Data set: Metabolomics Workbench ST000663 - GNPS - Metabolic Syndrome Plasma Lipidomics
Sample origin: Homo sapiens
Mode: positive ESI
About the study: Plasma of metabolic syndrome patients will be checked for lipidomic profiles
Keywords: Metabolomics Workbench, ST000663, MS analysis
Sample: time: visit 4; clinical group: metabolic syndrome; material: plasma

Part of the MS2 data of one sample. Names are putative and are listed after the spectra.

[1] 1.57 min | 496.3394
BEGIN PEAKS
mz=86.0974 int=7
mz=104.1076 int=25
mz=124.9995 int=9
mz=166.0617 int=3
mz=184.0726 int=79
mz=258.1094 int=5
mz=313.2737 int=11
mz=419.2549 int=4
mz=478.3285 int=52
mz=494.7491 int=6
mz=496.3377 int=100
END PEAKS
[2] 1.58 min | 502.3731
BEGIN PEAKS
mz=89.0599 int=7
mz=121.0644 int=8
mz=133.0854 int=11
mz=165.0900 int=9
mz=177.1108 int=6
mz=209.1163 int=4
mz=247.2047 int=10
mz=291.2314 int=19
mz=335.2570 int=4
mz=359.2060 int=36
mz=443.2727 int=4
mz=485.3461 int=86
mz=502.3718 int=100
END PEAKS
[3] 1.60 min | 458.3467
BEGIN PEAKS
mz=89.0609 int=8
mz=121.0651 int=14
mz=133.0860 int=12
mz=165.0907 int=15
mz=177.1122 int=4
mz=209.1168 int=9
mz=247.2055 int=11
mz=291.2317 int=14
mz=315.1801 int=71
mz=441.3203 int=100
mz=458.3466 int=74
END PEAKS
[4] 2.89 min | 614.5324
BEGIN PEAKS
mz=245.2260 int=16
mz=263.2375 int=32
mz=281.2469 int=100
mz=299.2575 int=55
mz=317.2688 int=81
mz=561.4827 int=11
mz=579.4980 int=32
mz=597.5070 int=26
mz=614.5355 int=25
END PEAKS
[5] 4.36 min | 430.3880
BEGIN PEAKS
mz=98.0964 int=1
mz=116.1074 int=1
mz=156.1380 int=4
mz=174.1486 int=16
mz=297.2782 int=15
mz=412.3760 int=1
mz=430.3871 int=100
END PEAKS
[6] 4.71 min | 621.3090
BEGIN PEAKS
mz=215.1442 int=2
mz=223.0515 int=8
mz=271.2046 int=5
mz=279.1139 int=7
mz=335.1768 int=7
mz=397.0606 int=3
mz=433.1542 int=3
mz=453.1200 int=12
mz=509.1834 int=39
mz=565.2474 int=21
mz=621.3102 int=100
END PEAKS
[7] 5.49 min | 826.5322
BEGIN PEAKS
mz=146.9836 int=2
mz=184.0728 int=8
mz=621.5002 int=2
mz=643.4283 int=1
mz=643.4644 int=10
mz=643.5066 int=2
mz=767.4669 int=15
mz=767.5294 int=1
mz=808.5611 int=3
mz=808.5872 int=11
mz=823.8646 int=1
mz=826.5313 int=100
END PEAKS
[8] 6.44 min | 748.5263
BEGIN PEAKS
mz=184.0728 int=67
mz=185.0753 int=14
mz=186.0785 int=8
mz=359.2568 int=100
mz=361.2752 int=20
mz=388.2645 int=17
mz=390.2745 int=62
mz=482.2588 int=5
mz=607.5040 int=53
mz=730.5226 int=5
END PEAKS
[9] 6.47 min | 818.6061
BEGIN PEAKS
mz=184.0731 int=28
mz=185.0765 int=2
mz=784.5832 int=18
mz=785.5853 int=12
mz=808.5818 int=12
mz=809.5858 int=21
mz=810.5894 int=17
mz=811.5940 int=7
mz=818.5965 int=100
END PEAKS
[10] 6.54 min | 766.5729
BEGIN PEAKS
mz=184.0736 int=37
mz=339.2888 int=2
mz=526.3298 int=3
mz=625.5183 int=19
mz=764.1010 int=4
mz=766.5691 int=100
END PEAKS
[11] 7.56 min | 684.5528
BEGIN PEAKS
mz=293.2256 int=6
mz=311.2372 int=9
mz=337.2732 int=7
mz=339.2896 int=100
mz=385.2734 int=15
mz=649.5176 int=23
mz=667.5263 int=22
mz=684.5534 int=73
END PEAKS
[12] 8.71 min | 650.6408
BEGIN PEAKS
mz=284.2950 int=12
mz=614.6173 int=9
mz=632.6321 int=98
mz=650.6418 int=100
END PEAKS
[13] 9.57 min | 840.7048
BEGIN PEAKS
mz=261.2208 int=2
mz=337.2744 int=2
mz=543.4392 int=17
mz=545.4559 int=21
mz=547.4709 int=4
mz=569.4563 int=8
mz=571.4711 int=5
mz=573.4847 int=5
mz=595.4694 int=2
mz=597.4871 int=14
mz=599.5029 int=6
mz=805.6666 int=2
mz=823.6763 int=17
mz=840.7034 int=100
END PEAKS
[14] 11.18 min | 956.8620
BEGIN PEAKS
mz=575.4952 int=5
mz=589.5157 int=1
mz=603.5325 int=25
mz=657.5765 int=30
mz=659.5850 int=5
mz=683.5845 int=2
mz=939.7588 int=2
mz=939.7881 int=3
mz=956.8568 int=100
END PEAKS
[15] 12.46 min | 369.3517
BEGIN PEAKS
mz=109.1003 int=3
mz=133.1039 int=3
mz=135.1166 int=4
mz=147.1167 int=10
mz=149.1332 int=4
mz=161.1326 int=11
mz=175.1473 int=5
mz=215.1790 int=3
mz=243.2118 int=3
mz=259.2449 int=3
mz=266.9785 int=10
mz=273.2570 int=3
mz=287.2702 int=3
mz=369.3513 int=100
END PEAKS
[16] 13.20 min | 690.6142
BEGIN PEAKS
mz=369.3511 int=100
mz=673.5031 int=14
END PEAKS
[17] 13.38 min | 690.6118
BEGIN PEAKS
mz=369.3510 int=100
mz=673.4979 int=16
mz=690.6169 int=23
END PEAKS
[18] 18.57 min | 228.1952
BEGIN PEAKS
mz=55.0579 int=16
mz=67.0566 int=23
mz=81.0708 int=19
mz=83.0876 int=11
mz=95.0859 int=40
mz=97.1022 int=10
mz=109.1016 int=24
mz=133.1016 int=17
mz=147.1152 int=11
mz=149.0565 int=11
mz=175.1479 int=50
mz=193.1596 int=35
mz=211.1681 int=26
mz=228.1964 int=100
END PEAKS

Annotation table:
1 (496.3394): [M+H]+ of LPC 16:0, C24H50NO7P (rule-based lipid annotation).
Annotated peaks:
86.0974 C5H12N+
104.1076 C5H14NO+
124.9995 C2H6O4P+
184.0726 C5H15NO4P+
258.1094 C8H21NO6P+
313.2737 C19H37O3+
419.2549 C21H40O6P+ loss of C3H11NO
478.3285 C24H49NO6P+ loss of H2O
496.3377 C24H51NO7P+ precursor
2 (502.3731): Likely formula C27H48O7 ([M+NH4]+, ion C27H52NO7+). Class: Benzene and substituted derivatives.
Annotated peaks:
121.0644 C8H9O+
209.1163 C12H17O3+
247.2047 C17H27O+
359.2060 C18H31O7+
485.3461 C27H49O7+ loss of NH3
502.3718 C27H52NO7+ precursor
Chance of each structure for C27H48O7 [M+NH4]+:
13% CCCCCCC(C)(C)c1ccc(OCCOCCOCCOCCOCCOCCO)cc1
12% CCCCCCCCCc1ccc(OCCOCCOCCOCCOCCOCCO)cc1
75% not listed
3 (458.3467): Likely formula C25H44O6 ([M+NH4]+, ion C25H48NO6+). Class: Benzene and substituted derivatives.
Annotated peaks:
121.0651 C8H9O+
165.0907 C10H13O2+
209.1168 C12H17O3+
247.2055 C17H27O+
315.1801 C16H27O6+
441.3203 C25H45O6+ loss of NH3
458.3466 C25H48NO6+ precursor
Chance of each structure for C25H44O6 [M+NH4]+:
50% CCCCCCC(C)(C)c1ccc(OCCOCCOCCOCCOCCO)cc1
6% CCCCCCCCCc1ccc(OCCOCCOCCOCCOCCO)cc1
4% CCC(C)CCC(CC)c1ccc(OCCOCCOCCOCCOCCO)cc1
4% CCCCCC(C)(CC)c1ccc(OCCOCCOCCOCCOCCO)cc1
36% not listed
4 (614.5324): The ion is C36H72NO6+.
Annotated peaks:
245.2260 C18H29+
263.2375 C18H31O+
281.2469 C18H33O2+
299.2575 C18H35O3+
317.2688 C18H37O4+
579.4980 C36H67O5+ loss of H2O + NH3
597.5070 C36H69O6+ loss of NH3
614.5355 C36H72NO6+ precursor
5 (430.3880): Likely formula C25H51NO4 ([M+H]+, ion C25H52NO4+). Class: Fatty Acyls.
Annotated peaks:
98.0964 C6H12N+
116.1074 C6H14NO+
156.1380 C9H18NO+
174.1486 C9H20NO2+
297.2782 C19H37O2+
430.3871 C25H52NO4+ precursor
Chance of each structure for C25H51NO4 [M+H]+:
17% CCCCCCCCCCCCCCCC(=O)OC(C)CN(CC(C)O)CC(C)O (in silico)
83% not listed
6 (621.3090): Likely formula C33H50O7P2 ([M+H]+, ion C33H51O7P2+). Class: Benzene and substituted derivatives.
Annotated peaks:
215.1442 C15H19O+
223.0515 C11H12O3P+
271.2046 C19H27O+
397.0606 C17H19O7P2+
433.1542 C19H31O7P2+
509.1834 C25H35O7P2+
565.2474 C29H43O7P2+ loss of C4H8
621.3102 C33H51O7P2+ precursor
Chance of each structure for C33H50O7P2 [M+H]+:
30% CC(C)(C)c1ccc(OP2OCC3(CO2)COP(=O)(Oc2ccc(C(C)(C)C)cc2C(C)(C)C)OC3)c(C(C)(C)C)c1
4% CC(C)(C)c1ccc(OP2(=O)OCC3(CO2)COP(=O)(c2ccc(C(C)(C)C)cc2C(C)(C)C)OC3)c(C(C)(C)C)c1 (in silico)
66% not listed
7 (826.5322): Likely formula C46H78NO8P ([M+Na]+, ion C46H78NNaO8P+). Class: Glycerophospholipids.
Annotated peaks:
146.9836 C4H4O4P+
643.4283 C33H65NaO8P+
767.4669 C43H69NaO8P+ loss of C3H9N
826.5313 C46H78NNaO8P+ precursor
8 (748.5263): The ion is C43H75NO7P+. Class: Glycerophospholipids.
Annotated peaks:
184.0728 C5H15NO4P+
359.2568 C23H35O3+
361.2752 C23H37O3+
388.2645 C27H34NO+
390.2745 C24H38O4+•
730.5226 C43H73NO6P+ loss of H2O
9 (818.6061): Lipid: PC O-40:7 (C48H84NO7P, [M+H]+). Only the total of carbons and double bonds is known.
Annotated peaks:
184.0731 C5H15NO4P+
10 (766.5729): ether phosphatidylcholine; PC O-36:5; C44H80NO7P; [M+H]+.
Annotated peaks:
184.0736 C5H15NO4P+
339.2888 C21H39O3+
526.3298 C28H49NO6P+
766.5691 C44H81NO7P+ precursor
11 (684.5528): diacylglycerol; DG 18:1_22:6; C43H70O5; [M+NH4]+.
Annotated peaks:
293.2256 C22H29+
311.2372 C22H31O+
337.2732 C21H37O3+
339.2896 C21H39O3+
385.2734 C25H37O3+
649.5176 C43H69O4+ loss of H2O + NH3
667.5263 C43H71O5+ loss of NH3
684.5534 C43H74NO5+ precursor
12 (650.6408): The ion is C42H84NO3+. Class: Sphingolipids.
Annotated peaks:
284.2950 C18H38NO+
632.6321 C42H82NO2+ loss of H2O
650.6418 C42H84NO3+ precursor
13 (840.7048): triacylglycerol; TG 50:6; C53H90O6; [M+NH4]+.
Annotated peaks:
261.2208 C18H29O+
337.2744 C21H37O3+
543.4392 C35H59O4+
545.4559 C35H61O4+
547.4709 C35H63O4+
569.4563 C37H61O4+
571.4711 C37H63O4+
573.4847 C37H65O4+
595.4694 C39H63O4+
597.4871 C39H65O4+
599.5029 C39H67O4+
805.6666 C53H89O5+ loss of H2O + NH3
840.7034 C53H94NO6+ precursor
14 (956.8620): Lipid: TG 58:4 (C61H110O6, [M+NH4]+). Only the total of carbons and double bonds is known.
Annotated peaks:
575.4952 C36H65NO4+•
603.5325 C39H71O4+
659.5850 C42H77NO4+•
956.8568 C61H114NO6+ precursor
15 (369.3517): The ion is C27H45+.
Annotated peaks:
135.1166 C10H15+
147.1167 C11H15+
149.1332 C11H17+
161.1326 C12H17+
175.1473 C13H19+
215.1790 C16H23+
243.2118 C18H27+
273.2570 C20H33+ loss of C7H12
369.3513 C27H45+ precursor
Chance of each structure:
24% Cholesterol, CC(C)CCCC(C)C1CCC2C3CC=C4CC(O)CCC4(C)C3CCC12C as [M+H-H2O]+
13% 5-beta-cholestan-3-beta,6-beta-diol, CC(C)CCCC(C)C1CCC2C3CC(O)C4CC(O)CCC4(C)C3CCC12C as [M+H-2H2O]+
10% CCCCCCC(C)C1CCC2C3CC=C4CC(O)CCC4(C)C3CCC12C as [M+H-H2O]+
9% CC(C)CCCCCC1CCC2C3CC=C4CC(O)CCC4(C)C3CCC12C as [M+H-H2O]+
7% 5beta-cholestane-3alpha,7alpha-diol, CC(C)CCCC(C)C1CCC2C3C(O)CC4CC(O)CCC4(C)C3CCC12C as [M+H-2H2O]+
37% not listed
16 (690.6142): cholesteryl ester; CE 20:4; C47H76O2; [M+NH4]+. The chain is known only by its carbons and double bonds.
Annotated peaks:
369.3511 C27H45+
17 (690.6118): Lipid: CE 20:4 (C47H76O2, [M+NH4]+).
Annotated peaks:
369.3510 C27H45+
690.6169 C47H80NO2+ precursor
18 (228.1952): The ion is C13H26NO2+. Class: Fatty Acyls.
Annotated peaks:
81.0708 C6H9+
95.0859 C7H11+
97.1022 C7H13+
109.1016 C8H13+
133.1016 C10H13+ loss of C3H13NO2
175.1479 C13H19+ loss of 2 H2O + NH3
193.1596 C13H21O+ loss of H2O + NH3
228.1964 C13H26NO2+ precursor
